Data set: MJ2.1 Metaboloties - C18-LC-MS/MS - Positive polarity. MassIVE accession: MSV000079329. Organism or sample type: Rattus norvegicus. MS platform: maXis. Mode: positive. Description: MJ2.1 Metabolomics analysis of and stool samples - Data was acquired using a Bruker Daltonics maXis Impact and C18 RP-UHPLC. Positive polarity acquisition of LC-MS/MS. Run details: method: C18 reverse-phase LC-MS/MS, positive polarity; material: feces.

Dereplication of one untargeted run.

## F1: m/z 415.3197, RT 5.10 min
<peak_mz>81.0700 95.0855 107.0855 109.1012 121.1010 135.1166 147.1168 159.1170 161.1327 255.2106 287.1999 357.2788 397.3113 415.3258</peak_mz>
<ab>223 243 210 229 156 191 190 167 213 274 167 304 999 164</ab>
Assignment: The ion is C27H43O3+. Likely class: Steroids and steroid derivatives. Confidence 1.00.
Peak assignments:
81.0700 = C6H9+
95.0855 = C7H11+
107.0855 = C8H11+
109.1012 = C8H13+
121.1010 = C9H13+
135.1166 = C10H15+
147.1168 = C11H15+
159.1170 = C12H15+
161.1327 = C12H17+
255.2106 = C19H27+
287.1999 = C19H27O2+
357.2788 = C24H37O2+
397.3113 = C27H41O2+

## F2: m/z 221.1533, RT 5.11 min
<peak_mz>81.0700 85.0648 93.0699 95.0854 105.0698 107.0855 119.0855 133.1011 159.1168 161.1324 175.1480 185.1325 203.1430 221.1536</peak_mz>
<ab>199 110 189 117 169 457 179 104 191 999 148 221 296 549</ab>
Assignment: The ion is C14H21O2+. Confidence 1.00.
Peak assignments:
81.0700 = C6H9+
85.0648 = C5H9O+
93.0699 = C7H9+
95.0854 = C7H11+
105.0698 = C8H9+
107.0855 = C8H11+
119.0855 = C9H11+
133.1011 = C10H13+
159.1168 = C12H15+
161.1324 = C12H17+
175.1480 = C13H19+
185.1325 = C14H17+
203.1430 = C14H19O+
221.1536 = C14H21O2+ precursor

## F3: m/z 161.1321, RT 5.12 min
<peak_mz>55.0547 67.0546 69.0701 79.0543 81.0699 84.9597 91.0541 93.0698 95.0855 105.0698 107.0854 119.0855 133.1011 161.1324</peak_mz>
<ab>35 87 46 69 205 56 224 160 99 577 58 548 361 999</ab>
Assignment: The ion is C12H17+. Confidence 0.99.
Peak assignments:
55.0547 = C4H7+
67.0546 = C5H7+
69.0701 = C5H9+
79.0543 = C6H7+
81.0699 = C6H9+
91.0541 = C7H7+
93.0698 = C7H9+
95.0855 = C7H11+
105.0698 = C8H9+
107.0854 = C8H11+
119.0855 = C9H11+
133.1011 = C10H13+
161.1324 = C12H17+ precursor

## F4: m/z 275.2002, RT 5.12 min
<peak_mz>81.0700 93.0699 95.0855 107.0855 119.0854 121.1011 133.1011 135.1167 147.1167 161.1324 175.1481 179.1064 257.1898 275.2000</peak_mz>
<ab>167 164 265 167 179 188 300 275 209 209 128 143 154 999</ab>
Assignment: The ion is C18H27O2+. Confidence 1.00.
Peak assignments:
81.0700 = C6H9+
93.0699 = C7H9+
95.0855 = C7H11+
107.0855 = C8H11+
119.0854 = C9H11+
121.1011 = C9H13+
133.1011 = C10H13+
135.1167 = C10H15+
147.1167 = C11H15+
161.1324 = C12H17+
175.1481 = C13H19+
179.1064 = C11H15O2+
257.1898 = C18H25O+
275.2000 = C18H27O2+ precursor

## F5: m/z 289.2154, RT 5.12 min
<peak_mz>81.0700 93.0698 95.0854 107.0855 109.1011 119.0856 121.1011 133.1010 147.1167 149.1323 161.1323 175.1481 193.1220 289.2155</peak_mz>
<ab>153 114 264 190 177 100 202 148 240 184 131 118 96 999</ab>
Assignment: The ion is C19H29O2+. Confidence 1.00.
Peak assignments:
81.0700 = C6H9+
93.0698 = C7H9+
95.0854 = C7H11+
107.0855 = C8H11+
109.1011 = C8H13+
119.0856 = C9H11+
121.1011 = C9H13+
133.1010 = C10H13+
147.1167 = C11H15+
149.1323 = C11H17+
161.1323 = C12H17+
175.1481 = C13H19+
193.1220 = C12H17O2+
289.2155 = C19H29O2+ precursor

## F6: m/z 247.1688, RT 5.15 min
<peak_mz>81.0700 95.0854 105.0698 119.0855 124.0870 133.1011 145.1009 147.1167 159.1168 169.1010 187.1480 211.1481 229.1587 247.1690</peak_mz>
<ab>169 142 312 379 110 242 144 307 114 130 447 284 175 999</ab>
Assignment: The ion is C16H23O2+. Confidence 1.00.
Peak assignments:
81.0700 = C6H9+
95.0854 = C7H11+
105.0698 = C8H9+
119.0855 = C9H11+
133.1011 = C10H13+
145.1009 = C11H13+
147.1167 = C11H15+
159.1168 = C12H15+
169.1010 = C13H13+
187.1480 = C14H19+
211.1481 = C16H19+
229.1587 = C16H21O+
247.1690 = C16H23O2+ precursor

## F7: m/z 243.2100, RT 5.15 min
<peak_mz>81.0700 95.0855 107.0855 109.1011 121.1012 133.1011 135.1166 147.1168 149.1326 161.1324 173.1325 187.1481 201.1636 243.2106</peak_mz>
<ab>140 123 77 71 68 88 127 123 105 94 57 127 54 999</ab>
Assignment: The ion is C18H27+. Confidence 1.00.
Peak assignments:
81.0700 = C6H9+
95.0855 = C7H11+
107.0855 = C8H11+
109.1011 = C8H13+
121.1012 = C9H13+
133.1011 = C10H13+
135.1166 = C10H15+
147.1168 = C11H15+
149.1326 = C11H17+
161.1324 = C12H17+
173.1325 = C13H17+
187.1481 = C14H19+
201.1636 = C15H21+
243.2106 = C18H27+ precursor

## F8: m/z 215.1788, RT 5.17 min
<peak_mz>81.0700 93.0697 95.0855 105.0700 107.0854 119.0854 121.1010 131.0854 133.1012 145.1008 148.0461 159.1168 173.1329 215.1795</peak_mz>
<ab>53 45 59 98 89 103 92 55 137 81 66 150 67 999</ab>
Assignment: The ion is C16H23+. Confidence 1.00.
Peak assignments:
81.0700 = C6H9+
93.0697 = C7H9+
95.0855 = C7H11+
105.0700 = C8H9+
107.0854 = C8H11+
119.0854 = C9H11+
121.1010 = C9H13+
131.0854 = C10H11+
133.1012 = C10H13+
145.1008 = C11H13+
159.1168 = C12H15+
173.1329 = C13H17+
215.1795 = C16H23+ precursor

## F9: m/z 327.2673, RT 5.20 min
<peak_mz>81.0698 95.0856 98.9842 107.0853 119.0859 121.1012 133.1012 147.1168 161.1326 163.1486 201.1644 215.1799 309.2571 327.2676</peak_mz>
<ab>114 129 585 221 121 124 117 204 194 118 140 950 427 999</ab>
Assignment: The ion is C23H35O+. Confidence 0.91.
Peak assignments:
81.0698 = C6H9+
95.0856 = C7H11+
107.0853 = C8H11+
119.0859 = C9H11+
121.1012 = C9H13+
133.1012 = C10H13+
147.1168 = C11H15+
161.1326 = C12H17+
163.1486 = C12H19+
201.1644 = C15H21+
215.1799 = C16H23+
309.2571 = C23H33+
327.2676 = C23H35O+ precursor
Ranked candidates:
0.23 C=C1C=CCC23CCC4C(CCC5CC(O)CCC54C)C2CCC13 as [M+H]+
0.10 C#CC(C)C1CCC2C3CC=C4CC(O)CCC4(C)C3CCC12C as [M+H]+
0.05 C=C=CC(O)C1CCC2C3CCC4CC(O)CCC4(C)C3CCC12C as [M+H-H2O]+
0.62 none of these

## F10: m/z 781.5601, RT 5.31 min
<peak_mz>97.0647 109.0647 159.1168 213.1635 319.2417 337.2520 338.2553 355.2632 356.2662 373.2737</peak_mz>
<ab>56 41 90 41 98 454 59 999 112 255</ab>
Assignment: The ion is C48H77O8+. Likely class: Steroids and steroid derivatives. Confidence 1.00.
Peak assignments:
97.0647 = C6H9O+
109.0647 = C7H9O+
159.1168 = C12H15+
213.1635 = C16H21+
319.2417 = C24H31+
337.2520 = C24H33O+
355.2632 = C24H35O2+
373.2737 = C24H37O3+
Ranked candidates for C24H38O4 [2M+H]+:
0.30 12alpha-hydroxy-3-oxo-5beta-cholan-24-oate, CC(CCC(=O)O)C1CCC2C3CCC4CC(=O)CCC4(C)C3CC(O)C12C
0.21 7alpha-hydroxy-3-oxo-5beta-cholan-24-oate, CC(CCC(=O)O)C1CCC2C3C(O)CC4CC(=O)CCC4(C)C3CCC12C
0.05 6beta-Hydroxy-3-oxo-5beta-cholan-24-oic Acid, CC(CCC(=O)O)C1CCC2C3CC(O)C4CC(=O)CCC4(C)C3CCC12C
0.44 none of these

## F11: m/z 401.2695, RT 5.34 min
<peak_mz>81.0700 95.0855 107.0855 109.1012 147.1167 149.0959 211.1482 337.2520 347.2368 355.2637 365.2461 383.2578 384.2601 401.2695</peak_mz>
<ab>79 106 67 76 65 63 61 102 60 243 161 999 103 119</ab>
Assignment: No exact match. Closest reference: Dehydrocholic acid, CC(CCC(=O)O)C1CCC2C3C(=O)CC4CC(=O)CCC4(C)C3CC(=O)C12C ([M+H-H2O]+ 385.2373), shifted by +16.0313 (+CH4). That gives C25H37O4+. The scaffold is a hypothesis.
Peak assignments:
95.0855 = C7H11+
107.0855 = C8H11+
109.1012 = C8H13+
147.1167 = C11H15+
149.0959 = C10H13O+
211.1482 = C16H19+
337.2520 = C24H33O+
347.2368 = C25H31O+
355.2637 = C24H35O2+
365.2461 = C25H33O2+
383.2578 = C25H35O3+
401.2695 = C25H37O4+ precursor

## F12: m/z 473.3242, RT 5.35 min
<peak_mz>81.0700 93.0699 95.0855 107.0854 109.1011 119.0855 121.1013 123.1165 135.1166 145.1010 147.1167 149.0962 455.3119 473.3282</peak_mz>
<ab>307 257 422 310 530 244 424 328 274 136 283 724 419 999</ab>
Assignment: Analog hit: 11-Keto-beta-boswellic acid | CC1CCC2(C)CCC3(C)C(=CC(=O)C4C5(C)CCC(O)C(C)(C(=O)O)C5CCC43C)C2C1C | [M+H]+ | delta +1.9793 | +O -CH2. Ion C29H45O5+, neutral C29H44O5. The scaffold is a hypothesis.
Peak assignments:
81.0700 = C6H9+
93.0699 = C7H9+
95.0855 = C7H11+
107.0854 = C8H11+
109.1011 = C8H13+
119.0855 = C9H11+
121.1013 = C9H13+
123.1165 = C9H15+
135.1166 = C10H15+
145.1010 = C11H13+
147.1167 = C11H15+
149.0962 = C10H13O+
473.3282 = C29H45O5+ precursor

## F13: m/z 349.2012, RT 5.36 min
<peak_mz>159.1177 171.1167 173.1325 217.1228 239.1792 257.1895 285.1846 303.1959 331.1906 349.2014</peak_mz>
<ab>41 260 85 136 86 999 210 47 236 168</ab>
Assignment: The ion is C20H29O5+. Confidence 1.00.
Peak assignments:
159.1177 = C12H15+
171.1167 = C13H15+
173.1325 = C13H17+
217.1228 = C14H17O2+
239.1792 = C18H23+
257.1895 = C18H25O+
285.1846 = C19H25O2+
303.1959 = C19H27O3+
331.1906 = C20H27O4+
349.2014 = C20H29O5+ precursor

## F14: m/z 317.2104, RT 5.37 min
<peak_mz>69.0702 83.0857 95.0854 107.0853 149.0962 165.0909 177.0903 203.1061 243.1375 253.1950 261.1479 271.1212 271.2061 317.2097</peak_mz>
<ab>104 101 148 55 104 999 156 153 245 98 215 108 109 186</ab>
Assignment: The ion is C20H29O3+. Confidence 0.99.
Peak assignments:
69.0702 = C5H9+
83.0857 = C6H11+
95.0854 = C7H11+
107.0853 = C8H11+
149.0962 = C10H13O+
165.0909 = C10H13O2+
177.0903 = C11H13O2+
203.1061 = C13H15O2+
243.1375 = C16H19O2+
253.1950 = C19H25+
261.1479 = C16H21O3+
271.2061 = C19H27O+
317.2097 = C20H29O3+ precursor

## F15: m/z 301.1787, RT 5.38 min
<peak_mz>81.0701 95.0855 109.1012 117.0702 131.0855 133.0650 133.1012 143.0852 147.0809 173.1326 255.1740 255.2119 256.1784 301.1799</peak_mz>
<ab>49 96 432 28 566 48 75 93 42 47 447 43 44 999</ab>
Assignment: The ion is C19H25O3+. Likely class: Prenol lipids. Confidence 1.00.
Peak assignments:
81.0701 = C6H9+
95.0855 = C7H11+
109.1012 = C8H13+
117.0702 = C9H9+
131.0855 = C10H11+
133.0650 = C9H9O+
133.1012 = C10H13+
143.0852 = C11H11+
147.0809 = C10H11O+
173.1326 = C13H17+
255.1740 = C18H23O+
301.1799 = C19H25O3+ precursor

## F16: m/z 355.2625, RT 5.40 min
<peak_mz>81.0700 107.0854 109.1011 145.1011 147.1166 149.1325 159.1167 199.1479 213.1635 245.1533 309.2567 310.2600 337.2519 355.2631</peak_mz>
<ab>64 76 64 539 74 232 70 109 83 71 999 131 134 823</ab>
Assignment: The ion is C24H35O2+. Likely class: Steroids and steroid derivatives. Confidence 1.00.
Peak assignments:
81.0700 = C6H9+
107.0854 = C8H11+
109.1011 = C8H13+
145.1011 = C11H13+
147.1166 = C11H15+
149.1325 = C11H17+
159.1167 = C12H15+
199.1479 = C15H19+
213.1635 = C16H21+
245.1533 = C16H21O2+
309.2567 = C23H33+
337.2519 = C24H33O+
355.2631 = C24H35O2+ precursor

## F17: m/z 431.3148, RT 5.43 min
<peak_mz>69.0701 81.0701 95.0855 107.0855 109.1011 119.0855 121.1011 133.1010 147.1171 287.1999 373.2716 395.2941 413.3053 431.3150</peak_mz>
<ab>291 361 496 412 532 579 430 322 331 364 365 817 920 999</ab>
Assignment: The ion is C27H43O4+. Confidence 1.00.
Peak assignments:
69.0701 = C5H9+
81.0701 = C6H9+
95.0855 = C7H11+
107.0855 = C8H11+
109.1011 = C8H13+
119.0855 = C9H11+
121.1011 = C9H13+
133.1010 = C10H13+
147.1171 = C11H15+
287.1999 = C19H27O2+
395.2941 = C27H39O2+
413.3053 = C27H41O3+
431.3150 = C27H43O4+ precursor

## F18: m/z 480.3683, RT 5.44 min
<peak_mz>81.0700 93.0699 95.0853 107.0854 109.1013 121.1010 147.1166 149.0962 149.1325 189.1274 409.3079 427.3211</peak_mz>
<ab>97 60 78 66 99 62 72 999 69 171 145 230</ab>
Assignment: The ion is C28H50NO5+. Confidence 0.99.
Peak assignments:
81.0700 = C6H9+
93.0699 = C7H9+
95.0853 = C7H11+
107.0854 = C8H11+
109.1013 = C8H13+
121.1010 = C9H13+
147.1166 = C11H15+
149.0962 = C10H13O+
149.1325 = C11H17+
189.1274 = C13H17O+
409.3079 = C28H41O2+
427.3211 = C28H43O3+

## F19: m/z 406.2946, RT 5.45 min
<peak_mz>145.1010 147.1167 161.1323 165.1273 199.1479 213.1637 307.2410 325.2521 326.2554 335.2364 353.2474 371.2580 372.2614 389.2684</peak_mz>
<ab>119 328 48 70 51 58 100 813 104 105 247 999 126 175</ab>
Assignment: The ion is C24H40NO4+. Likely class: Steroids and steroid derivatives. Confidence 1.00.
Peak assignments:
145.1010 = C11H13+
147.1167 = C11H15+
161.1323 = C12H17+
165.1273 = C11H17O+
199.1479 = C15H19+
213.1637 = C16H21+
307.2410 = C23H31+
325.2521 = C23H33O+
335.2364 = C24H31O+
353.2474 = C24H33O2+
371.2580 = C24H35O3+
389.2684 = C24H37O4+

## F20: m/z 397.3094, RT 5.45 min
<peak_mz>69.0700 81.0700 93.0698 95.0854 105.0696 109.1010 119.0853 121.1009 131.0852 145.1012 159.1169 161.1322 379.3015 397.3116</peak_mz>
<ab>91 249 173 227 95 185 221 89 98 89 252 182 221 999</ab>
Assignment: The ion is C27H41O2+. Likely class: Steroids and steroid derivatives. Confidence 1.00.
Peak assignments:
69.0700 = C5H9+
81.0700 = C6H9+
93.0698 = C7H9+
95.0854 = C7H11+
105.0696 = C8H9+
109.1010 = C8H13+
119.0853 = C9H11+
121.1009 = C9H13+
131.0852 = C10H11+
145.1012 = C11H13+
159.1169 = C12H15+
161.1322 = C12H17+
397.3116 = C27H41O2+ precursor

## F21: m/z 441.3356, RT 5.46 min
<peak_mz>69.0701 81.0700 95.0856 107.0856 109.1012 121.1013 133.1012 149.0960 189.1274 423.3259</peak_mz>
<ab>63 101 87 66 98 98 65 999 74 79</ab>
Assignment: The ion is C29H45O3+. Confidence 1.00.
Peak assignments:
69.0701 = C5H9+
81.0700 = C6H9+
95.0856 = C7H11+
107.0856 = C8H11+
109.1012 = C8H13+
121.1013 = C9H13+
133.1012 = C10H13+
149.0960 = C10H13O+
189.1274 = C13H17O+
423.3259 = C29H43O2+

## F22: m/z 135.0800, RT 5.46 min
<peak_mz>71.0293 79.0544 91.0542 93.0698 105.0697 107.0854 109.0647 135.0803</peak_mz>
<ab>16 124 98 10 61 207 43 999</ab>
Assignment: The ion is C9H11O+. Confidence 1.00.
Peak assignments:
79.0544 = C6H7+
91.0542 = C7H7+
93.0698 = C7H9+
105.0697 = C8H9+
107.0854 = C8H11+
109.0647 = C7H9O+
135.0803 = C9H11O+ precursor

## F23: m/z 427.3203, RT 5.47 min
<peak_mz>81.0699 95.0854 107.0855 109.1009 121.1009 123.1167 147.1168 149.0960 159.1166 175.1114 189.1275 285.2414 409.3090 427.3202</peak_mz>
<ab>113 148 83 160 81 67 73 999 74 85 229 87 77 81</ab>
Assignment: The ion is C28H43O3+. Confidence 1.00.
Peak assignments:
81.0699 = C6H9+
95.0854 = C7H11+
107.0855 = C8H11+
109.1009 = C8H13+
121.1009 = C9H13+
123.1167 = C9H15+
147.1168 = C11H15+
149.0960 = C10H13O+
159.1166 = C12H15+
175.1114 = C12H15O+
189.1275 = C13H17O+
285.2414 = C17H33O3+
409.3090 = C28H41O2+
427.3202 = C28H43O3+ precursor

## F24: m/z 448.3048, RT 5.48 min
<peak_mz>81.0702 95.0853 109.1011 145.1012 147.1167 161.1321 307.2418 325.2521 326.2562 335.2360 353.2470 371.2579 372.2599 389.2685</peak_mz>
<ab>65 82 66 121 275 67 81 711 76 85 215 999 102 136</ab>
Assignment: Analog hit: 6-acetyloxy-7-ethenyl-1,4a,7-trimethyl-3,4,4b,5,6,8,10,10a-octahydro-2H-phenanthrene-1-carboxylic acid | C=CC1(C)CC2=CCC3C(C)(C(=O)O)CCCC3(C)C2CC1OC(C)=O | [M+NH4]+ | delta +70.0419 | +C4H6O. So [M+NH4]+ of C26H38O5. The scaffold is a hypothesis.
Peak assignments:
81.0702 = C6H9+
95.0853 = C7H11+
109.1011 = C8H13+
145.1012 = C11H13+
147.1167 = C11H15+
161.1321 = C12H17+
325.2521 = C23H33O+
353.2470 = C24H33O2+
371.2579 = C24H35O3+

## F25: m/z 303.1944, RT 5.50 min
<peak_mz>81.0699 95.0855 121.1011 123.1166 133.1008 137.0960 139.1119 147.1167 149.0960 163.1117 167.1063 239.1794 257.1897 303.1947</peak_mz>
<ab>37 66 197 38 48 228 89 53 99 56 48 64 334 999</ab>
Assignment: Likely formula C19H26O3 ([M+H]+, ion C19H27O3+). Likely class: Prenol lipids. Confidence 0.81.
Peak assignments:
81.0699 = C6H9+
95.0855 = C7H11+
121.1011 = C9H13+
123.1166 = C9H15+
133.1008 = C10H13+
137.0960 = C9H13O+
139.1119 = C9H15O+
147.1167 = C11H15+
149.0960 = C10H13O+
163.1117 = C11H15O+
167.1063 = C10H15O2+
239.1794 = C18H23+
257.1897 = C18H25O+
303.1947 = C19H27O3+ precursor
Ranked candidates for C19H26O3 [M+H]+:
0.14 CC1(C(=O)O)CCCC2(C)C3=CCC4CC3(CCC12)CC4=O
0.10 CC12CCCC3(COC1=O)C1CCC4CC1(CCC23)CC4=O
0.05 CC12CCCC3(OC1=O)C2CCC12CC(=O)C(CCC13C)C2
0.71 none of these

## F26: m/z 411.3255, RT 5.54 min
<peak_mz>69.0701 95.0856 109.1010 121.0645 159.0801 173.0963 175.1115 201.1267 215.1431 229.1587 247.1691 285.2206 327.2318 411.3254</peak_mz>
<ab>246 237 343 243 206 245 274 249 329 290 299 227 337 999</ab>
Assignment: The ion is C28H43O2+. Confidence 0.99.
Peak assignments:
69.0701 = C5H9+
95.0856 = C7H11+
109.1010 = C8H13+
121.0645 = C8H9O+
159.0801 = C11H11O+
173.0963 = C12H13O+
175.1115 = C12H15O+
201.1267 = C14H17O+
215.1431 = C15H19O+
229.1587 = C16H21O+
247.1691 = C16H23O2+
285.2206 = C20H29O+
327.2318 = C22H31O2+
411.3254 = C28H43O2+ precursor

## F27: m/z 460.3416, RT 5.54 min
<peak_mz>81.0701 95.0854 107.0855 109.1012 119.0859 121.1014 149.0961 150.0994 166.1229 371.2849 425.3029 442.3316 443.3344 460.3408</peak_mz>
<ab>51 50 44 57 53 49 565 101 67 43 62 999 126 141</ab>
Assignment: The ion is C28H46NO4+. Confidence 0.99.
Peak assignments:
81.0701 = C6H9+
95.0854 = C7H11+
107.0855 = C8H11+
109.1012 = C8H13+
119.0859 = C9H11+
121.1014 = C9H13+
149.0961 = C10H13O+
166.1229 = C10H16NO+
425.3029 = C28H41O3+
442.3316 = C28H44NO3+
460.3408 = C28H46NO4+ precursor

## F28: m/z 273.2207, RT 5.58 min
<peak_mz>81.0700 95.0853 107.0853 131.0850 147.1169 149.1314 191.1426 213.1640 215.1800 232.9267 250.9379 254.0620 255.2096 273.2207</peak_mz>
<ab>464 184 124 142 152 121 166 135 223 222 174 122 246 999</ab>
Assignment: The ion is C19H29O+. Confidence 0.99.
Peak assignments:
81.0700 = C6H9+
95.0853 = C7H11+
107.0853 = C8H11+
131.0850 = C10H11+
147.1169 = C11H15+
149.1314 = C11H17+
191.1426 = C13H19O+
213.1640 = C16H21+
215.1800 = C16H23+
255.2096 = C19H27+
273.2207 = C19H29O+ precursor

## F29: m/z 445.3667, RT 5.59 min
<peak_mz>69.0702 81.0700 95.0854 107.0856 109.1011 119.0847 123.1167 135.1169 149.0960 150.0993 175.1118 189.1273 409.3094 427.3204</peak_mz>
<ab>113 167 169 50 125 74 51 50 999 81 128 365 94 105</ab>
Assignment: The ion is C29H49O3+. Likely class: Prenol lipids. Confidence 1.00.
Peak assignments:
69.0702 = C5H9+
81.0700 = C6H9+
95.0854 = C7H11+
107.0856 = C8H11+
109.1011 = C8H13+
119.0847 = C9H11+
123.1167 = C9H15+
135.1169 = C10H15+
149.0960 = C10H13O+
175.1118 = C12H15O+
189.1273 = C13H17O+
Ranked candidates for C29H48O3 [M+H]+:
0.12 Cc1cc(C)c2c(c1C)OC(C)(CCCC(C)CCCC(C)CCCC(C)C(=O)O)CC2 (in silico)
0.88 none of these

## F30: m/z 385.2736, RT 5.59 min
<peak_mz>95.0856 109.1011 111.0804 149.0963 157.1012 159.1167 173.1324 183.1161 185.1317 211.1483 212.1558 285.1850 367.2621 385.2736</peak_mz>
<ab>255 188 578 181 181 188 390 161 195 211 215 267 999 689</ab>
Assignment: The ion is C25H37O3+. Likely class: Steroids and steroid derivatives. Confidence 1.00.
Peak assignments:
95.0856 = C7H11+
109.1011 = C8H13+
111.0804 = C7H11O+
149.0963 = C10H13O+
157.1012 = C12H13+
159.1167 = C12H15+
173.1324 = C13H17+
183.1161 = C14H15+
185.1317 = C14H17+
211.1483 = C16H19+
212.1558 = C16H20+•
285.1850 = C19H25O2+
367.2621 = C25H35O2+
385.2736 = C25H37O3+ precursor

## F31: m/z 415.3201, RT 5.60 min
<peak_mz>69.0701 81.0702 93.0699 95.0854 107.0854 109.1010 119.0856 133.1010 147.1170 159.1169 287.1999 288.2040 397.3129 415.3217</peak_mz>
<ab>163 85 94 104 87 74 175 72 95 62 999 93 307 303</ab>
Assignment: The ion is C27H43O3+. Likely class: Steroids and steroid derivatives. Confidence 1.00.
Peak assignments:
69.0701 = C5H9+
81.0702 = C6H9+
93.0699 = C7H9+
95.0854 = C7H11+
107.0854 = C8H11+
109.1010 = C8H13+
119.0856 = C9H11+
133.1010 = C10H13+
147.1170 = C11H15+
159.1169 = C12H15+
287.1999 = C19H27O2+
415.3217 = C27H43O3+ precursor

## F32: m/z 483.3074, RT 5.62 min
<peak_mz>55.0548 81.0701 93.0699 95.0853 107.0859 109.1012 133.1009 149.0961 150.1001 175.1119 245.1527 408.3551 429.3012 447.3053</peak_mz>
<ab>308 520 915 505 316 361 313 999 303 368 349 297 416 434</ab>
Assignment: The ion is C28H44NaO5+. Another ion of the same compound would help confirm this. Confidence 0.90.
Peak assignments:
55.0548 = C4H7+
81.0701 = C6H9+
93.0699 = C7H9+
95.0853 = C7H11+
107.0859 = C8H11+
109.1012 = C8H13+
133.1009 = C10H13+
149.0961 = C10H13O+
175.1119 = C12H15O+
245.1527 = C16H21O2+
429.3012 = C27H41O4+

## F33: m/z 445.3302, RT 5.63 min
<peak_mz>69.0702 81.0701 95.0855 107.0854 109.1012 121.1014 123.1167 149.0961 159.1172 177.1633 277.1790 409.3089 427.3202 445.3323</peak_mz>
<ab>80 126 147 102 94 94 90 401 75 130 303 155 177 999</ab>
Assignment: Likely formula C28H44O4 ([M+H]+, ion C28H45O4+). Confidence 0.83.
Peak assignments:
69.0702 = C5H9+
81.0701 = C6H9+
95.0855 = C7H11+
107.0854 = C8H11+
109.1012 = C8H13+
121.1014 = C9H13+
123.1167 = C9H15+
149.0961 = C10H13O+
159.1172 = C12H15+
177.1633 = C13H21+
277.1790 = C17H25O3+
409.3089 = C28H41O2+
427.3202 = C28H43O3+
445.3323 = C28H45O4+ precursor
